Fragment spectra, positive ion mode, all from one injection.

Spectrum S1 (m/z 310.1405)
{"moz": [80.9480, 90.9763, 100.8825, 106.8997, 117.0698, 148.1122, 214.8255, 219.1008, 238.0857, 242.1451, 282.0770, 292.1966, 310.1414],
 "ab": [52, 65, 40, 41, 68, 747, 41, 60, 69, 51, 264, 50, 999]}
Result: Fluoxetine, CNCCC(Oc1ccc(C(F)(F)F)cc1)c1ccccc1 or a close isomer (C17H18F3NO, [M+H]+). Likely class: Benzene and substituted derivatives. RT 3.6 min.
Candidates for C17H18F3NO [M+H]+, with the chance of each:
- Fluoxetine, CNCCC(Oc1ccc(C(F)(F)F)cc1)c1ccccc1 (39%)
- CNCCC(Oc1cccc(C(F)(F)F)c1)c1ccccc1 (7%)
- not listed (54%)
Annotated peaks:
- 117.0698 C9H9+ (loss of C8H10F3NO)
- 310.1414 C17H19F3NO+ precursor

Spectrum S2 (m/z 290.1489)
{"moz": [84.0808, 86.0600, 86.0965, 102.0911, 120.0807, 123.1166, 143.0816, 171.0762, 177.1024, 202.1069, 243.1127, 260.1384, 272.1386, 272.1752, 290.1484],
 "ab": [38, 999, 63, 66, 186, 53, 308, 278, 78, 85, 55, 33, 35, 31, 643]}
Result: Ion formula C15H20N3O3+; adduct and structure open. Likely class: Carboxylic acids and derivatives. RT 2.0 min.
Annotated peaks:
- 86.0600 C4H8NO+
- 86.0965 C5H12N+
- 102.0911 C5H12NO+ (loss of C10H8N2O2)
- 120.0807 C8H10N+ (loss of C7H10N2O3)
- 123.1166 C9H15+ (loss of C6H5N3O3)
- 143.0816 C6H11N2O2+ (loss of C9H9NO)
- 171.0762 C7H11N2O3+ (loss of C8H9N)
- 177.1024 C10H13N2O+ (loss of C5H7NO2)
- 243.1127 C14H15N2O2+ (loss of CH5NO)
- 290.1484 C15H20N3O3+ precursor

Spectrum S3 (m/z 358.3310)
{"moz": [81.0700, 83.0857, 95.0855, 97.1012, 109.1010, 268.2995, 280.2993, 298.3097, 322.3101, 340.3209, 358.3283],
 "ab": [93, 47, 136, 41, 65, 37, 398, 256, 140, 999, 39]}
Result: Lipid Cer 21:0;O2 (C21H43NO3, [M+H]+); chains and positions are not fixed. RT 5.9 min.
Annotated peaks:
- 81.0700 C6H9+
- 83.0857 C6H11+
- 95.0855 C7H11+
- 97.1012 C7H13+
- 109.1010 C8H13+
- 280.2993 C19H38N+ (loss of C2H6O3)
- 298.3097 C19H40NO+ (loss of C2H4O2)
- 322.3101 C21H40NO+ (loss of 2 H2O)
- 340.3209 C21H42NO2+ (loss of H2O)
- 358.3283 C21H44NO3+ precursor

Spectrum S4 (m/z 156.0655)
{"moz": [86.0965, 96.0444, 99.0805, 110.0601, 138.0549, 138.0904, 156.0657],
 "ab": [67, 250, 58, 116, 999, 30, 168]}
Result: Likely formula C7H9NO3 ([M+H]+, ion C7H10NO3+). RT 1.5 min.
Candidates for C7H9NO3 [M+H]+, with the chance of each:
- 3-(5-oxo-1,2-dihydropyrrol-4-yl)propanoic acid, O=C(O)CCC1=CCNC1=O (21%)
- 3-(5-methyl-1,3-oxazol-4-yl)propanoic acid, Cc1ocnc1CCC(=O)O (5%)
- not listed (74%)
Annotated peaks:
- 96.0444 C5H6NO+ (loss of C2H4O2)
- 110.0601 C6H8NO+ (loss of CH2O2)
- 138.0549 C7H8NO2+ (loss of H2O)
- 156.0657 C7H10NO3+ precursor

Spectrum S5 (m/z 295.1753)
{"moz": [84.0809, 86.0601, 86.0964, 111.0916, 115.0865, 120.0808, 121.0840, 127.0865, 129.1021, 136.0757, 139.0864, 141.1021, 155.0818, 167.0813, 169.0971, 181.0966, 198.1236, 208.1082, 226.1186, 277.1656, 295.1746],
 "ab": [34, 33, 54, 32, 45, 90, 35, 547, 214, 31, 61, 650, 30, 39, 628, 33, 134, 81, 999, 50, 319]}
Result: Formula C14H22N4O3 ([M+H]+), rings plus double bonds: 6. No structure assigned. RT 0.5 min.
Annotated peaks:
- 86.0964 C5H12N+
- 115.0865 C5H11N2O+ (loss of C9H12N2O2)
- 120.0808 C8H10N+ (loss of C6H13N3O3)
- 127.0865 C6H11N2O+ (loss of C8H12N2O2)
- 129.1021 C6H13N2O+ (loss of C8H10N2O2)
- 139.0864 C7H11N2O+ (loss of C7H12N2O2)
- 141.1021 C7H13N2O+ (loss of C7H10N2O2)
- 169.0971 C8H13N2O2+ (loss of C6H10N2O)
- 198.1236 C9H16N3O2+ (loss of C5H7NO)
- 208.1082 C10H14N3O2+ (loss of C4H9NO)
- 226.1186 C10H16N3O3+ (loss of C4H7N)
- 277.1656 C14H21N4O2+ (loss of H2O)
- 295.1746 C14H23N4O3+ precursor

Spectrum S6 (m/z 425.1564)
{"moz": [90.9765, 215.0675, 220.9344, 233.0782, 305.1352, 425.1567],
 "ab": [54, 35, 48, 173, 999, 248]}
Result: Likely formula C22H26O7 ([M+Na]+, ion C22H26NaO7+). Likely class: Benzene and substituted derivatives. RT 4.9 min.
Annotated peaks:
- 233.0782 C11H14NaO4+ (loss of C11H12O3)
- 305.1352 C15H22NaO5+ (loss of C7H4O2)
- 425.1567 C22H26NaO7+ precursor

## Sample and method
Sample origin: Homo sapiens
Mass spectrometer: Q Exactive
Clinical group: no disease reported
Method: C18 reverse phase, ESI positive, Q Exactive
Material: tooth powder
Extract: methanol-water (1:1)
Data set: phase2 1000 teeth
